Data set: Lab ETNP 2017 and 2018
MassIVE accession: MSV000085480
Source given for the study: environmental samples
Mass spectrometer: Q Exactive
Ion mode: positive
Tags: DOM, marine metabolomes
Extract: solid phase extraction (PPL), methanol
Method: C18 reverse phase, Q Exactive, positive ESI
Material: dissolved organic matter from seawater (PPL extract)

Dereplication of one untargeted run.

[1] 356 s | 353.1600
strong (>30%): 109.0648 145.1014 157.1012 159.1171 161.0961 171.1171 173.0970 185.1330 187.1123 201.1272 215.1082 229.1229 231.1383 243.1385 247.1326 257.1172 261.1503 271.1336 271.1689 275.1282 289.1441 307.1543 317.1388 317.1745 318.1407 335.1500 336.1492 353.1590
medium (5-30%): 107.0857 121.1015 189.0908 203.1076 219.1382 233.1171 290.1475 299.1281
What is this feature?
C18H25O7+; most likely C18H24O7 as [M+H]+. No structure assigned.
Annotated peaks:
  107.0857: C8H11+
  109.0648: C7H9O+
  121.1015: C9H13+
  145.1014: C11H13+
  157.1012: C12H13+ loss of C6H12O7
  159.1171: C12H15+ loss of C6H10O7
  161.0961: C11H13O+ loss of C7H12O6
  171.1171: C13H15+ loss of C5H10O7
  173.0970: C12H13O+ loss of C6H12O6
  185.1330: C14H17+ loss of C4H8O7
  187.1123: C13H15O+ loss of C5H10O6
  189.0908: C12H13O2+ loss of C6H12O5
  201.1272: C14H17O+ loss of C4H8O6
  203.1076: C13H15O2+ loss of C5H10O5
  219.1382: C14H19O2+ loss of C4H6O5
  229.1229: C15H17O2+ loss of C3H8O5
  231.1383: C15H19O2+ loss of C3H6O5
  233.1171: C14H17O3+ loss of C4H8O4
  243.1385: C16H19O2+ loss of C2H6O5
  247.1326: C15H19O3+ loss of C3H6O4
  257.1172: C16H17O3+ loss of C2H8O4
  271.1336: C17H19O3+ loss of CH6O4
  275.1282: C16H19O4+ loss of C2H6O3
  289.1441: C17H21O4+ loss of CH2O2 + H2O
  299.1281: C18H19O4+ loss of 3 H2O
  307.1543: C17H23O5+ loss of CH2O2
  317.1388: C18H21O5+ loss of 2 H2O
  335.1500: C18H23O6+ loss of H2O
  353.1590: C18H25O7+ (precursor)

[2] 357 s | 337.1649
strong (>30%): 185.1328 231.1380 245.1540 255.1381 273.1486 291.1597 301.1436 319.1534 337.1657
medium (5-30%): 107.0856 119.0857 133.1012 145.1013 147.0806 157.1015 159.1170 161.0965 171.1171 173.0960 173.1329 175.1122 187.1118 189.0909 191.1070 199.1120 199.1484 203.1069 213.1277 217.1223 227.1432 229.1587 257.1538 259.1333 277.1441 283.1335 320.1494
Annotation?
The ion is C18H25O6+.
Annotated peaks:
  107.0856: C8H11+
  119.0857: C9H11+
  133.1012: C10H13+
  145.1013: C11H13+ loss of C7H12O6
  147.0806: C10H11O+ loss of C8H14O5
  157.1015: C12H13+ loss of C6H12O6
  159.1170: C12H15+ loss of C6H10O6
  161.0965: C11H13O+ loss of C7H12O5
  171.1171: C13H15+ loss of C5H10O6
  173.0960: C12H13O+ loss of C6H12O5
  173.1329: C13H17+ loss of C5H8O6
  175.1122: C12H15O+ loss of C6H10O5
  185.1328: C14H17+ loss of C4H8O6
  187.1118: C13H15O+ loss of C5H10O5
  189.0909: C12H13O2+ loss of C6H12O4
  191.1070: C12H15O2+ loss of C6H10O4
  199.1120: C14H15O+ loss of C4H10O5
  199.1484: C15H19+ loss of C3H6O6
  203.1069: C13H15O2+ loss of C5H10O4
  213.1277: C15H17O+ loss of C3H8O5
  217.1223: C14H17O2+ loss of C4H8O4
  227.1432: C16H19O+ loss of C2H6O5
  229.1587: C16H21O+ loss of C2H4O5
  231.1380: C15H19O2+ loss of C3H6O4
  245.1540: C16H21O2+ loss of C2H4O4
  255.1381: C17H19O2+ loss of CH6O4
  257.1538: C17H21O2+ loss of CH4O4
  259.1333: C16H19O3+ loss of C2H6O3
  273.1486: C17H21O3+ loss of CH2O2 + H2O
  277.1441: C16H21O4+ loss of C2H4O2
  283.1335: C18H19O3+ loss of 3 H2O
  291.1597: C17H23O4+ loss of CH2O2
  301.1436: C18H21O4+ loss of 2 H2O
  319.1534: C18H23O5+ loss of H2O
  337.1657: C18H25O6+ (precursor)

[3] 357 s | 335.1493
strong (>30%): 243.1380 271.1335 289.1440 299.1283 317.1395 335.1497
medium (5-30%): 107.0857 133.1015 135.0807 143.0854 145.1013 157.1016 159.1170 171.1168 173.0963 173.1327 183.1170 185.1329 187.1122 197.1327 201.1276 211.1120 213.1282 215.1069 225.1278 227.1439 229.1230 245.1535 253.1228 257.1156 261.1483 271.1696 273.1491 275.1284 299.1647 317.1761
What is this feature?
The ion is C18H23O6+.
Annotated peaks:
  107.0857: C8H11+
  133.1015: C10H13+
  135.0807: C9H11O+
  143.0854: C11H11+ loss of C7H12O6
  145.1013: C11H13+ loss of C7H10O6
  157.1016: C12H13+ loss of C6H10O6
  159.1170: C12H15+ loss of C6H8O6
  171.1168: C13H15+ loss of C5H8O6
  173.0963: C12H13O+ loss of C6H10O5
  173.1327: C13H17+ loss of C5H6O6
  183.1170: C14H15+ loss of C4H8O6
  185.1329: C14H17+ loss of C4H6O6
  187.1122: C13H15O+ loss of C5H8O5
  197.1327: C15H17+ loss of C3H6O6
  201.1276: C14H17O+ loss of C4H6O5
  211.1120: C15H15O+ loss of C3H8O5
  213.1282: C15H17O+ loss of C3H6O5
  215.1069: C14H15O2+ loss of C4H8O4
  225.1278: C16H17O+ loss of C2H6O5
  227.1439: C16H19O+ loss of C2H4O5
  229.1230: C15H17O2+ loss of C3H6O4
  243.1380: C16H19O2+ loss of C2H4O4
  245.1535: C16H21O2+ loss of C2H2O4
  253.1228: C17H17O2+ loss of CH6O4
  261.1483: C16H21O3+ loss of C2H2O3
  271.1335: C17H19O3+ loss of CH2O2 + H2O
  273.1491: C17H21O3+ loss of CH2O3
  275.1284: C16H19O4+ loss of C2H4O2
  289.1440: C17H21O4+ loss of CH2O2
  299.1283: C18H19O4+ loss of 2 H2O
  317.1395: C18H21O5+ loss of H2O
  335.1497: C18H23O6+ (precursor)

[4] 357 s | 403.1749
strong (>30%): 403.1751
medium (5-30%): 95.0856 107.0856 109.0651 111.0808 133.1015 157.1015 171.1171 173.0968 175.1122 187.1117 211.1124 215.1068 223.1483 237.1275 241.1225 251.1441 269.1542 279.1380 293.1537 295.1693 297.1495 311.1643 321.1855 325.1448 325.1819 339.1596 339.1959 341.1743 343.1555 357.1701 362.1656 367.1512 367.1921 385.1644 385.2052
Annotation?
Tentative composition C22H27O7+. This ion alone may not settle the call.
Annotated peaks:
  95.0856: C7H11+
  107.0856: C8H11+
  109.0651: C7H9O+
  111.0808: C7H11O+
  133.1015: C10H13+
  157.1015: C12H13+
  171.1171: C13H15+
  173.0968: C12H13O+
  175.1122: C12H15O+
  187.1117: C13H15O+
  211.1124: C15H15O+ loss of C7H12O6
  215.1068: C14H15O2+ loss of C8H12O5
  223.1483: C17H19+ loss of C5H8O7
  237.1275: C17H17O+ loss of C5H10O6
  241.1225: C16H17O2+ loss of C6H10O5
  251.1441: C18H19O+ loss of C4H8O6
  269.1542: C18H21O2+ loss of C4H6O5
  279.1380: C19H19O2+ loss of C3H8O5
  293.1537: C20H21O2+ loss of C2H6O5
  295.1693: C20H23O2+ loss of C2H4O5
  297.1495: C19H21O3+ loss of C3H6O4
  311.1643: C20H23O3+ loss of C2H4O4
  325.1448: C20H21O4+ loss of C2H6O3
  339.1596: C21H23O4+ loss of CH2O2 + H2O
  341.1743: C21H25O4+ loss of CH2O3
  343.1555: C20H23O5+ loss of C2H4O2
  357.1701: C21H25O5+ loss of CH2O2
  385.1644: C22H25O6+ loss of H2O
  403.1751: C22H27O7+ (precursor)

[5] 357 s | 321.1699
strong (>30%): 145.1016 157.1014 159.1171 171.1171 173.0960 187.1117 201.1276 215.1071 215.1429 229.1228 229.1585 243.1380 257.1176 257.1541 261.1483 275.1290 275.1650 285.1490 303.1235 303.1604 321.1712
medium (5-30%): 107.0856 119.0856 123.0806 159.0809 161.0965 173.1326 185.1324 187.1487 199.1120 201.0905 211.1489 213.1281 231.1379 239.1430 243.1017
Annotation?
C18H25O5+; most likely C18H24O5 as [M+H]+. No structure assigned.
Annotated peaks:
  107.0856: C8H11+
  119.0856: C9H11+
  123.0806: C8H11O+ loss of C10H14O4
  145.1016: C11H13+ loss of C7H12O5
  157.1014: C12H13+ loss of C6H12O5
  159.0809: C11H11O+ loss of C7H14O4
  159.1171: C12H15+ loss of C6H10O5
  161.0965: C11H13O+ loss of C7H12O4
  171.1171: C13H15+ loss of C5H10O5
  173.0960: C12H13O+ loss of C6H12O4
  173.1326: C13H17+ loss of C5H8O5
  185.1324: C14H17+ loss of C4H8O5
  187.1117: C13H15O+ loss of C5H10O4
  187.1487: C14H19+ loss of C4H6O5
  199.1120: C14H15O+ loss of C4H10O4
  201.0905: C13H13O2+ loss of C5H12O3
  201.1276: C14H17O+ loss of C4H8O4
  211.1489: C16H19+ loss of C2H6O5
  213.1281: C15H17O+ loss of C3H8O4
  215.1071: C14H15O2+ loss of C4H10O3
  215.1429: C15H19O+ loss of C3H6O4
  229.1228: C15H17O2+ loss of C3H8O3
  229.1585: C16H21O+ loss of C2H4O4
  231.1379: C15H19O2+ loss of C3H6O3
  239.1430: C17H19O+ loss of CH6O4
  243.1017: C15H15O3+ loss of C3H10O2
  243.1380: C16H19O2+ loss of C2H6O3
  257.1176: C16H17O3+ loss of C2H8O2
  257.1541: C17H21O2+ loss of CH2O2 + H2O
  261.1483: C16H21O3+ loss of C2H4O2
  275.1290: C16H19O4+ loss of C2H6O
  275.1650: C17H23O3+ loss of CH2O2
  285.1490: C18H21O3+ loss of 2 H2O
  303.1604: C18H23O4+ loss of H2O
  321.1712: C18H25O5+ (precursor)

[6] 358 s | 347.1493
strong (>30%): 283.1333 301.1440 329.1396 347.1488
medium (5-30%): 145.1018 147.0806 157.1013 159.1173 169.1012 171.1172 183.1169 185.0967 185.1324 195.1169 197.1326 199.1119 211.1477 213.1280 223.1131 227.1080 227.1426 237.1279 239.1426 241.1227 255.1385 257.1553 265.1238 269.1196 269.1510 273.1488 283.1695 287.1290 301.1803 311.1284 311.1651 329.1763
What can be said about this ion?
The ion is C19H23O6+.
Annotated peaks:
  145.1018: C11H13+
  147.0806: C10H11O+
  157.1013: C12H13+ loss of C7H10O6
  159.1173: C12H15+ loss of C7H8O6
  169.1012: C13H13+ loss of C6H10O6
  171.1172: C13H15+ loss of C6H8O6
  183.1169: C14H15+ loss of C5H8O6
  185.0967: C13H13O+ loss of C6H10O5
  185.1324: C14H17+ loss of C5H6O6
  195.1169: C15H15+ loss of C4H8O6
  197.1326: C15H17+ loss of C4H6O6
  199.1119: C14H15O+ loss of C5H8O5
  211.1477: C16H19+ loss of C3H4O6
  213.1280: C15H17O+ loss of C4H6O5
  227.1426: C16H19O+ loss of C3H4O5
  237.1279: C17H17O+ loss of C2H6O5
  239.1426: C17H19O+ loss of C2H4O5
  241.1227: C16H17O2+ loss of C3H6O4
  255.1385: C17H19O2+ loss of C2H4O4
  273.1488: C17H21O3+ loss of C2H2O3
  283.1333: C18H19O3+ loss of CH2O2 + H2O
  287.1290: C17H19O4+ loss of C2H4O2
  301.1440: C18H21O4+ loss of CH2O2
  311.1284: C19H19O4+ loss of 2 H2O
  329.1396: C19H21O5+ loss of H2O
  347.1488: C19H23O6+ (precursor)

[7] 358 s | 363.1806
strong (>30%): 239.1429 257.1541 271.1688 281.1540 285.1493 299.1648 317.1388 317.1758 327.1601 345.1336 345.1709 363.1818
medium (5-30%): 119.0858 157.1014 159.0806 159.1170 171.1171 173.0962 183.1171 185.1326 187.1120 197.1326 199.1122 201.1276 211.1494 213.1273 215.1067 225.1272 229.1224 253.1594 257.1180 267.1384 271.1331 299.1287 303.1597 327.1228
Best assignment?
C20H27O6+; most likely C20H26O6 as [M+H]+. No structure assigned.
Annotated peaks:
  119.0858: C9H11+
  157.1014: C12H13+
  159.0806: C11H11O+
  159.1170: C12H15+
  171.1171: C13H15+ loss of C7H12O6
  173.0962: C12H13O+ loss of C8H14O5
  183.1171: C14H15+ loss of C6H12O6
  185.1326: C14H17+ loss of C6H10O6
  187.1120: C13H15O+ loss of C7H12O5
  197.1326: C15H17+ loss of C5H10O6
  199.1122: C14H15O+ loss of C6H12O5
  201.1276: C14H17O+ loss of C6H10O5
  213.1273: C15H17O+ loss of C5H10O5
  215.1067: C14H15O2+ loss of C6H12O4
  225.1272: C16H17O+ loss of C4H10O5
  229.1224: C15H17O2+ loss of C5H10O4
  239.1429: C17H19O+ loss of C3H8O5
  253.1594: C18H21O+ loss of C2H6O5
  257.1180: C16H17O3+ loss of C4H10O3
  257.1541: C17H21O2+ loss of C3H6O4
  267.1384: C18H19O2+ loss of C2H8O4
  271.1331: C17H19O3+ loss of C3H8O3
  271.1688: C18H23O2+ loss of C2H4O4
  281.1540: C19H21O2+ loss of CH6O4
  285.1493: C18H21O3+ loss of C2H6O3
  299.1287: C18H19O4+ loss of C2H8O2
  299.1648: C19H23O3+ loss of CH2O2 + H2O
  303.1597: C18H23O4+ loss of C2H4O2
  317.1388: C18H21O5+ loss of C2H6O
  317.1758: C19H25O4+ loss of CH2O2
  327.1601: C20H23O4+ loss of 2 H2O
  345.1709: C20H25O5+ loss of H2O
  363.1818: C20H27O6+ (precursor)

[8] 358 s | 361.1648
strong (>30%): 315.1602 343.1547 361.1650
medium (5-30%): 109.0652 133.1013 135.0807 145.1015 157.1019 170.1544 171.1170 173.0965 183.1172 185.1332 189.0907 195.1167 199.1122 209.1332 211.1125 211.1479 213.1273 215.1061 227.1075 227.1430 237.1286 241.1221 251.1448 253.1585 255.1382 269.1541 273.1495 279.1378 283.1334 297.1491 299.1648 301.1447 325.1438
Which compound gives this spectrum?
The ion is C20H25O6+.
Annotated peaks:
  109.0652: C7H9O+
  133.1013: C10H13+
  135.0807: C9H11O+
  145.1015: C11H13+
  157.1019: C12H13+
  171.1170: C13H15+ loss of C7H10O6
  173.0965: C12H13O+ loss of C8H12O5
  183.1172: C14H15+ loss of C6H10O6
  185.1332: C14H17+ loss of C6H8O6
  189.0907: C12H13O2+ loss of C8H12O4
  195.1167: C15H15+ loss of C5H10O6
  199.1122: C14H15O+ loss of C6H10O5
  209.1332: C16H17+ loss of C4H8O6
  211.1125: C15H15O+ loss of C5H10O5
  211.1479: C16H19+ loss of C4H6O6
  213.1273: C15H17O+ loss of C5H8O5
  215.1061: C14H15O2+ loss of C6H10O4
  227.1075: C15H15O2+ loss of C5H10O4
  227.1430: C16H19O+ loss of C4H6O5
  237.1286: C17H17O+ loss of C3H8O5
  241.1221: C16H17O2+ loss of C4H8O4
  253.1585: C18H21O+ loss of C2H4O5
  255.1382: C17H19O2+ loss of C3H6O4
  269.1541: C18H21O2+ loss of C2H4O4
  273.1495: C17H21O3+ loss of C3H4O3
  279.1378: C19H19O2+ loss of CH6O4
  283.1334: C18H19O3+ loss of C2H6O3
  297.1491: C19H21O3+ loss of CH2O2 + H2O
  299.1648: C19H23O3+ loss of CH2O3
  301.1447: C18H21O4+ loss of C2H4O2
  315.1602: C19H23O4+ loss of CH2O2
  325.1438: C20H21O4+ loss of 2 H2O
  343.1547: C20H23O5+ loss of H2O
  361.1650: C20H25O6+ (precursor)

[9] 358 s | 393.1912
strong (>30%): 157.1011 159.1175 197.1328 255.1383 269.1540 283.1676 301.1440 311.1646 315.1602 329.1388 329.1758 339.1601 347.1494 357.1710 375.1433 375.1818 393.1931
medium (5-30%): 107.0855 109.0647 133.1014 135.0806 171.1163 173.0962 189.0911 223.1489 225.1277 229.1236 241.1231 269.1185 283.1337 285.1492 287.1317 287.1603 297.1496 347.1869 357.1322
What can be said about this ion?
C21H29O7+; most likely C21H28O7 as [M+H]+. No structure assigned. Likely class: Prenol lipids.
Annotated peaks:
  107.0855: C8H11+
  109.0647: C7H9O+
  133.1014: C10H13+
  135.0806: C9H11O+
  157.1011: C12H13+
  159.1175: C12H15+
  171.1163: C13H15+
  173.0962: C12H13O+
  189.0911: C12H13O2+
  197.1328: C15H17+ loss of C6H12O7
  223.1489: C17H19+ loss of C4H10O7
  225.1277: C16H17O+ loss of C5H12O6
  241.1231: C16H17O2+ loss of C5H12O5
  255.1383: C17H19O2+ loss of C4H10O5
  269.1540: C18H21O2+ loss of C3H8O5
  283.1337: C18H19O3+ loss of C3H10O4
  285.1492: C18H21O3+ loss of C3H8O4
  297.1496: C19H21O3+ loss of C2H8O4
  301.1440: C18H21O4+ loss of C3H8O3
  311.1646: C20H23O3+ loss of CH6O4
  315.1602: C19H23O4+ loss of C2H6O3
  329.1388: C19H21O5+ loss of C2H8O2
  329.1758: C20H25O4+ loss of CH2O2 + H2O
  339.1601: C21H23O4+ loss of 3 H2O
  347.1494: C19H23O6+ loss of C2H6O
  347.1869: C20H27O5+ loss of CH2O2
  357.1710: C21H25O5+ loss of 2 H2O
  375.1818: C21H27O6+ loss of H2O
  393.1931: C21H29O7+ (precursor)

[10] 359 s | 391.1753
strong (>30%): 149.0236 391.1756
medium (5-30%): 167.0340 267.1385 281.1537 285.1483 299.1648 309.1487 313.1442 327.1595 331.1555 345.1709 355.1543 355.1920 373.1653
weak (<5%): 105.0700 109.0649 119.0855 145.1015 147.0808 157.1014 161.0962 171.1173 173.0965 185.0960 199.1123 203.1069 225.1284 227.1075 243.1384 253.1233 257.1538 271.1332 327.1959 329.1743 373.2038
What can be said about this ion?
C21H27O7+; most likely C21H26O7 as [M+H]+. No structure assigned.
Annotated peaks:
  149.0236: C8H5O3+
  157.1014: C12H13+
  167.0340: C8H7O4+
  225.1284: C16H17O+ loss of C5H10O6
  267.1385: C18H19O2+ loss of C3H8O5
  281.1537: C19H21O2+ loss of C2H6O5
  285.1483: C18H21O3+ loss of C3H6O4
  299.1648: C19H23O3+ loss of C2H4O4
  309.1487: C20H21O3+ loss of CH6O4
  313.1442: C19H21O4+ loss of C2H6O3
  327.1595: C20H23O4+ loss of CH2O2 + H2O
  331.1555: C19H23O5+ loss of C2H4O2
  345.1709: C20H25O5+ loss of CH2O2
  355.1543: C21H23O5+ loss of 2 H2O
  373.1653: C21H25O6+ loss of H2O
  391.1756: C21H27O7+ (precursor)

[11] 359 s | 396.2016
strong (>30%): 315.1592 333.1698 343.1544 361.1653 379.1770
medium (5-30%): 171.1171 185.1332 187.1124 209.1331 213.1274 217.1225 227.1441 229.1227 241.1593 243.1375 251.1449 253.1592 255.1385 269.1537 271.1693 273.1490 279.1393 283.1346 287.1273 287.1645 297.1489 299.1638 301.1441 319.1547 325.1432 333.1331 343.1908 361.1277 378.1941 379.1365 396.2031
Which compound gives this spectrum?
C20H30NO7+; most likely C20H26O7 as [M+NH4]+. No structure assigned.
Annotated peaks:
  171.1171: C13H15+
  185.1332: C14H17+
  187.1124: C13H15O+
  209.1331: C16H17+ loss of C4H13NO7
  213.1274: C15H17O+ loss of C5H13NO6
  217.1225: C14H17O2+ loss of C6H13NO5
  227.1441: C16H19O+ loss of C4H11NO6
  229.1227: C15H17O2+ loss of C5H13NO5
  241.1593: C17H21O+ loss of C3H9NO6
  243.1375: C16H19O2+ loss of C4H11NO5
  253.1592: C18H21O+ loss of C2H9NO6
  255.1385: C17H19O2+ loss of C3H11NO5
  269.1537: C18H21O2+ loss of C2H9NO5
  271.1693: C18H23O2+ loss of C2H7NO5
  273.1490: C17H21O3+ loss of C3H9NO4
  279.1393: C19H19O2+ loss of CH11NO5
  287.1273: C17H19O4+ loss of C3H11NO3
  287.1645: C18H23O3+ loss of C2H7NO4
  297.1489: C19H21O3+ loss of CH9NO4
  299.1638: C19H23O3+ loss of CH7NO4
  301.1441: C18H21O4+ loss of C2H9NO3
  315.1592: C19H23O4+ loss of CH7NO3
  319.1547: C18H23O5+ loss of C2H7NO2
  325.1432: C20H21O4+ loss of H9NO3
  333.1331: C18H21O6+ loss of C2H9NO
  333.1698: C19H25O5+ loss of CH5NO2
  343.1544: C20H23O5+ loss of 2 H2O + NH3
  361.1653: C20H25O6+ loss of H2O + NH3
  396.2031: C20H30NO7+ (precursor)

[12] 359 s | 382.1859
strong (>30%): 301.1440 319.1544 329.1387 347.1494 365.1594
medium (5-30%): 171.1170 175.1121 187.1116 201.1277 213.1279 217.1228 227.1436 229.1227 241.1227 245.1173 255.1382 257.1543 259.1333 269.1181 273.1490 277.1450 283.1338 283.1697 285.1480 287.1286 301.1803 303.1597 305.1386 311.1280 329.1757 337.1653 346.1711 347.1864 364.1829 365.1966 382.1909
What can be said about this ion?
C19H28NO7+; most likely C19H24O7 as [M+NH4]+. No structure assigned.
Annotated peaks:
  171.1170: C13H15+
  175.1121: C12H15O+
  187.1116: C13H15O+ loss of C6H13NO6
  201.1277: C14H17O+ loss of C5H11NO6
  213.1279: C15H17O+ loss of C4H11NO6
  217.1228: C14H17O2+ loss of C5H11NO5
  227.1436: C16H19O+ loss of C3H9NO6
  229.1227: C15H17O2+ loss of C4H11NO5
  241.1227: C16H17O2+ loss of C3H11NO5
  245.1173: C15H17O3+ loss of C4H11NO4
  255.1382: C17H19O2+ loss of C2H9NO5
  257.1543: C17H21O2+ loss of C2H7NO5
  259.1333: C16H19O3+ loss of C3H9NO4
  269.1181: C17H17O3+ loss of C2H11NO4
  273.1490: C17H21O3+ loss of C2H7NO4
  283.1338: C18H19O3+ loss of CH9NO4
  285.1480: C18H21O3+ loss of CH7NO4
  287.1286: C17H19O4+ loss of C2H9NO3
  301.1440: C18H21O4+ loss of CH7NO3
  303.1597: C18H23O4+ loss of CH5NO3
  305.1386: C17H21O5+ loss of C2H7NO2
  311.1280: C19H19O4+ loss of H9NO3
  319.1544: C18H23O5+ loss of CH5NO2
  329.1387: C19H21O5+ loss of 2 H2O + NH3
  337.1653: C18H25O6+ loss of CH3NO
  347.1494: C19H23O6+ loss of H2O + NH3
  365.1594: C19H25O7+ loss of NH3
  382.1909: C19H28NO7+ (precursor)

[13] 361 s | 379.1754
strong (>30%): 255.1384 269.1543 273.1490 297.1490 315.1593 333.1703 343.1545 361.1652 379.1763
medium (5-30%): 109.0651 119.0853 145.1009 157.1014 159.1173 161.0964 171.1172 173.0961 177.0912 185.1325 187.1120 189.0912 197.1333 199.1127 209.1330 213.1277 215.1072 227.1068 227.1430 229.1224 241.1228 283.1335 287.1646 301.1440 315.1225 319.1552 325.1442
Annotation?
The ion is C20H27O7+.
Annotated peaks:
  109.0651: C7H9O+
  119.0853: C9H11+
  145.1009: C11H13+
  157.1014: C12H13+
  159.1173: C12H15+
  161.0964: C11H13O+
  171.1172: C13H15+
  173.0961: C12H13O+
  177.0912: C11H13O2+
  185.1325: C14H17+ loss of C6H10O7
  187.1120: C13H15O+ loss of C7H12O6
  189.0912: C12H13O2+ loss of C8H14O5
  197.1333: C15H17+ loss of C5H10O7
  199.1127: C14H15O+ loss of C6H12O6
  209.1330: C16H17+ loss of C4H10O7
  213.1277: C15H17O+ loss of C5H10O6
  215.1072: C14H15O2+ loss of C6H12O5
  227.1068: C15H15O2+ loss of C5H12O5
  227.1430: C16H19O+ loss of C4H8O6
  229.1224: C15H17O2+ loss of C5H10O5
  241.1228: C16H17O2+ loss of C4H10O5
  255.1384: C17H19O2+ loss of C3H8O5
  269.1543: C18H21O2+ loss of C2H6O5
  273.1490: C17H21O3+ loss of C3H6O4
  283.1335: C18H19O3+ loss of C2H8O4
  287.1646: C18H23O3+ loss of C2H4O4
  297.1490: C19H21O3+ loss of CH6O4
  301.1440: C18H21O4+ loss of C2H6O3
  315.1225: C18H19O5+ loss of C2H8O2
  315.1593: C19H23O4+ loss of CH2O2 + H2O
  319.1552: C18H23O5+ loss of C2H4O2
  325.1442: C20H21O4+ loss of 3 H2O
  333.1703: C19H25O5+ loss of CH2O2
  343.1545: C20H23O5+ loss of 2 H2O
  361.1652: C20H25O6+ loss of H2O
  379.1763: C20H27O7+ (precursor)

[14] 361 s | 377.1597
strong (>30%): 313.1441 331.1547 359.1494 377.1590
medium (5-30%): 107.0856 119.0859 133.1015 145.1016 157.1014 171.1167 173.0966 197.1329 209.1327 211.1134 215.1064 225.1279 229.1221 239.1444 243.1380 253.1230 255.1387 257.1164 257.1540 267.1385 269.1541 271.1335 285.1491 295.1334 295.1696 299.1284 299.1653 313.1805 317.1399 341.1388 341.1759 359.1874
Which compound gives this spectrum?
The ion is C20H25O7+.
Annotated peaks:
  107.0856: C8H11+
  119.0859: C9H11+
  133.1015: C10H13+
  145.1016: C11H13+
  157.1014: C12H13+
  171.1167: C13H15+
  173.0966: C12H13O+
  197.1329: C15H17+ loss of C5H8O7
  209.1327: C16H17+ loss of C4H8O7
  215.1064: C14H15O2+ loss of C6H10O5
  225.1279: C16H17O+ loss of C4H8O6
  229.1221: C15H17O2+ loss of C5H8O5
  243.1380: C16H19O2+ loss of C4H6O5
  253.1230: C17H17O2+ loss of C3H8O5
  255.1387: C17H19O2+ loss of C3H6O5
  257.1540: C17H21O2+ loss of C3H4O5
  267.1385: C18H19O2+ loss of C2H6O5
  269.1541: C18H21O2+ loss of C2H4O5
  271.1335: C17H19O3+ loss of C3H6O4
  285.1491: C18H21O3+ loss of C2H4O4
  295.1334: C19H19O3+ loss of CH6O4
  299.1284: C18H19O4+ loss of C2H6O3
  299.1653: C19H23O3+ loss of CH2O4
  313.1441: C19H21O4+ loss of CH2O2 + H2O
  331.1547: C19H23O5+ loss of CH2O2
  341.1388: C20H21O5+ loss of 2 H2O
  359.1494: C20H23O6+ loss of H2O
  377.1590: C20H25O7+ (precursor)

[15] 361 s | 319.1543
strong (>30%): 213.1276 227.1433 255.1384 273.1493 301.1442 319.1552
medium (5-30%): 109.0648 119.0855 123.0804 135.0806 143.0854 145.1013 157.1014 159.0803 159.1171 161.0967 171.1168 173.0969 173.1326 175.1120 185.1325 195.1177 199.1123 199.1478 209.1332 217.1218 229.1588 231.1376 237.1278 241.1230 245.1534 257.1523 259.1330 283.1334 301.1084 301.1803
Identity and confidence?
The ion is C18H23O5+.
Annotated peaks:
  109.0648: C7H9O+
  119.0855: C9H11+
  123.0804: C8H11O+ loss of C10H12O4
  135.0806: C9H11O+ loss of C9H12O4
  143.0854: C11H11+ loss of C7H12O5
  145.1013: C11H13+ loss of C7H10O5
  157.1014: C12H13+ loss of C6H10O5
  159.0803: C11H11O+ loss of C7H12O4
  159.1171: C12H15+ loss of C6H8O5
  161.0967: C11H13O+ loss of C7H10O4
  171.1168: C13H15+ loss of C5H8O5
  173.0969: C12H13O+ loss of C6H10O4
  173.1326: C13H17+ loss of C5H6O5
  175.1120: C12H15O+ loss of C6H8O4
  185.1325: C14H17+ loss of C4H6O5
  195.1177: C15H15+ loss of C3H8O5
  199.1123: C14H15O+ loss of C4H8O4
  199.1478: C15H19+ loss of C3H4O5
  209.1332: C16H17+ loss of C2H6O5
  213.1276: C15H17O+ loss of C3H6O4
  217.1218: C14H17O2+ loss of C4H6O3
  227.1433: C16H19O+ loss of C2H4O4
  229.1588: C16H21O+ loss of C2H2O4
  231.1376: C15H19O2+ loss of C3H4O3
  237.1278: C17H17O+ loss of CH6O4
  241.1230: C16H17O2+ loss of C2H6O3
  245.1534: C16H21O2+ loss of C2H2O3
  255.1384: C17H19O2+ loss of CH2O2 + H2O
  259.1330: C16H19O3+ loss of C2H4O2
  273.1493: C17H21O3+ loss of CH2O2
  283.1334: C18H19O3+ loss of 2 H2O
  301.1442: C18H21O4+ loss of H2O
  319.1552: C18H23O5+ (precursor)

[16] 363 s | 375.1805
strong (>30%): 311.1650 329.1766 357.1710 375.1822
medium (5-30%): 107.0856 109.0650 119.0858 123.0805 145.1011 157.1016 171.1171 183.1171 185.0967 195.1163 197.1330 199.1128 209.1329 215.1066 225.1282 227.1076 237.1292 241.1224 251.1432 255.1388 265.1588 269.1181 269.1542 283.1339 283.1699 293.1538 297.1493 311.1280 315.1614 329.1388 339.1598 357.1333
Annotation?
The ion is C21H27O6+.
Annotated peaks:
  107.0856: C8H11+
  109.0650: C7H9O+
  119.0858: C9H11+
  123.0805: C8H11O+
  145.1011: C11H13+
  157.1016: C12H13+
  171.1171: C13H15+
  183.1171: C14H15+ loss of C7H12O6
  185.0967: C13H13O+ loss of C8H14O5
  195.1163: C15H15+ loss of C6H12O6
  197.1330: C15H17+ loss of C6H10O6
  199.1128: C14H15O+ loss of C7H12O5
  209.1329: C16H17+ loss of C5H10O6
  215.1066: C14H15O2+ loss of C7H12O4
  225.1282: C16H17O+ loss of C5H10O5
  227.1076: C15H15O2+ loss of C6H12O4
  241.1224: C16H17O2+ loss of C5H10O4
  251.1432: C18H19O+ loss of C3H8O5
  255.1388: C17H19O2+ loss of C4H8O4
  265.1588: C19H21O+ loss of C2H6O5
  269.1181: C17H17O3+ loss of C4H10O3
  269.1542: C18H21O2+ loss of C3H6O4
  283.1339: C18H19O3+ loss of C3H8O3
  283.1699: C19H23O2+ loss of C2H4O4
  293.1538: C20H21O2+ loss of CH6O4
  297.1493: C19H21O3+ loss of C2H6O3
  311.1280: C19H19O4+ loss of C2H8O2
  311.1650: C20H23O3+ loss of CH2O2 + H2O
  329.1388: C19H21O5+ loss of C2H6O
  339.1598: C21H23O4+ loss of 2 H2O
  357.1710: C21H25O5+ loss of H2O
  375.1822: C21H27O6+ (precursor)

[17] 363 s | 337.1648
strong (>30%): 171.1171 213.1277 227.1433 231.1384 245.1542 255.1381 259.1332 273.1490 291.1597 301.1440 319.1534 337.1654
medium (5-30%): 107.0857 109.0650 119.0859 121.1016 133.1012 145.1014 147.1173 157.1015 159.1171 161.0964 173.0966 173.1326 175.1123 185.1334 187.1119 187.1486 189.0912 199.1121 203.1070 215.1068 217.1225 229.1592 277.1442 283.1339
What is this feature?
The ion is C18H25O6+.
Annotated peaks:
  107.0857: C8H11+
  109.0650: C7H9O+
  119.0859: C9H11+
  121.1016: C9H13+
  133.1012: C10H13+
  145.1014: C11H13+ loss of C7H12O6
  147.1173: C11H15+ loss of C7H10O6
  157.1015: C12H13+ loss of C6H12O6
  159.1171: C12H15+ loss of C6H10O6
  161.0964: C11H13O+ loss of C7H12O5
  171.1171: C13H15+ loss of C5H10O6
  173.0966: C12H13O+ loss of C6H12O5
  173.1326: C13H17+ loss of C5H8O6
  175.1123: C12H15O+ loss of C6H10O5
  185.1334: C14H17+ loss of C4H8O6
  187.1119: C13H15O+ loss of C5H10O5
  187.1486: C14H19+ loss of C4H6O6
  189.0912: C12H13O2+ loss of C6H12O4
  199.1121: C14H15O+ loss of C4H10O5
  203.1070: C13H15O2+ loss of C5H10O4
  213.1277: C15H17O+ loss of C3H8O5
  215.1068: C14H15O2+ loss of C4H10O4
  217.1225: C14H17O2+ loss of C4H8O4
  227.1433: C16H19O+ loss of C2H6O5
  229.1592: C16H21O+ loss of C2H4O5
  231.1384: C15H19O2+ loss of C3H6O4
  245.1542: C16H21O2+ loss of C2H4O4
  255.1381: C17H19O2+ loss of CH6O4
  259.1332: C16H19O3+ loss of C2H6O3
  273.1490: C17H21O3+ loss of CH2O2 + H2O
  277.1442: C16H21O4+ loss of C2H4O2
  283.1339: C18H19O3+ loss of 3 H2O
  291.1597: C17H23O4+ loss of CH2O2
  301.1440: C18H21O4+ loss of 2 H2O
  319.1534: C18H23O5+ loss of H2O
  337.1654: C18H25O6+ (precursor)

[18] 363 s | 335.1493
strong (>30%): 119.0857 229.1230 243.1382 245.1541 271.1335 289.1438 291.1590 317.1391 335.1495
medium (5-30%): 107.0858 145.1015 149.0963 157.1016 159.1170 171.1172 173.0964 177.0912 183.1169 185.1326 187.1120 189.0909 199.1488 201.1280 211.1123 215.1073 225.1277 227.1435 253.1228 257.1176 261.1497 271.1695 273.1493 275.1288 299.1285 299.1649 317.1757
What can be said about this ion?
The ion is C18H23O6+.
Annotated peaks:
  107.0858: C8H11+
  119.0857: C9H11+
  145.1015: C11H13+ loss of C7H10O6
  149.0963: C10H13O+ loss of C8H10O5
  157.1016: C12H13+ loss of C6H10O6
  159.1170: C12H15+ loss of C6H8O6
  171.1172: C13H15+ loss of C5H8O6
  173.0964: C12H13O+ loss of C6H10O5
  177.0912: C11H13O2+ loss of C7H10O4
  183.1169: C14H15+ loss of C4H8O6
  185.1326: C14H17+ loss of C4H6O6
  187.1120: C13H15O+ loss of C5H8O5
  189.0909: C12H13O2+ loss of C6H10O4
  199.1488: C15H19+ loss of C3H4O6
  201.1280: C14H17O+ loss of C4H6O5
  211.1123: C15H15O+ loss of C3H8O5
  215.1073: C14H15O2+ loss of C4H8O4
  225.1277: C16H17O+ loss of C2H6O5
  227.1435: C16H19O+ loss of C2H4O5
  229.1230: C15H17O2+ loss of C3H6O4
  243.1382: C16H19O2+ loss of C2H4O4
  245.1541: C16H21O2+ loss of C2H2O4
  253.1228: C17H17O2+ loss of CH6O4
  257.1176: C16H17O3+ loss of C2H6O3
  261.1497: C16H21O3+ loss of C2H2O3
  271.1335: C17H19O3+ loss of CH2O2 + H2O
  273.1493: C17H21O3+ loss of CH2O3
  275.1288: C16H19O4+ loss of C2H4O2
  289.1438: C17H21O4+ loss of CH2O2
  291.1590: C17H23O4+ loss of CO2
  299.1285: C18H19O4+ loss of 2 H2O
  317.1391: C18H21O5+ loss of H2O
  335.1495: C18H23O6+ (precursor)
